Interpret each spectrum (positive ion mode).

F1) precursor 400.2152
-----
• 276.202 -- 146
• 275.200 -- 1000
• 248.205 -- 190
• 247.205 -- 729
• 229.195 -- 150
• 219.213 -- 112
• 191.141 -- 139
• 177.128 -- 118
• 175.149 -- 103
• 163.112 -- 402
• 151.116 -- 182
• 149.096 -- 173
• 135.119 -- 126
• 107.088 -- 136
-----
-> The ion is C20H34NO5S+. Estimated probability 0.95. Retention time: 239 s.
Fragment ions: m/z 149.096 C10H13O+ | m/z 163.112 C11H15O+ | m/z 175.149 C13H19+ | m/z 177.128 C12H17O+ | m/z 229.195 C17H25+ | m/z 247.205 C17H27O+ | m/z 275.200 C18H27O2+

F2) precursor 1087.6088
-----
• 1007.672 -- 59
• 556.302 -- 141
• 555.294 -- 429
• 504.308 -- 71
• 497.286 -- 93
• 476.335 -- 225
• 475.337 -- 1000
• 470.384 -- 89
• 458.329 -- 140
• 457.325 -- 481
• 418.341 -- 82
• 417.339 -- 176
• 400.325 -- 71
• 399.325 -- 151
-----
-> The ion is C54H96NaO16S2+. Estimated probability 0.97. Retention time: 290 s.
Fragment ions: m/z 417.339 C24H49O3S+

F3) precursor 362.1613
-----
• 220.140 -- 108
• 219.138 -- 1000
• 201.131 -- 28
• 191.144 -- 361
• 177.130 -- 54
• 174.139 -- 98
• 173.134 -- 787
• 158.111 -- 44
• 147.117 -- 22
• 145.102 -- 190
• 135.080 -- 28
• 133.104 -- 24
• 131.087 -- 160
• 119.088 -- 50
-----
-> The ion is C16H28NO6S+. Estimated probability 0.96. Retention time: 187 s.
Fragment ions: m/z 145.102 C11H13+ | m/z 177.130 C9H21OS+ | m/z 191.144 C13H19O+ | m/z 219.138 C14H19O2+

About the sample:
Source given for the study: animalia
MS platform: maXis
Preparation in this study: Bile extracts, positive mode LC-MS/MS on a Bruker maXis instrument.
Material: bile
Method: positive mode LC-MS/MS, maXis
Title: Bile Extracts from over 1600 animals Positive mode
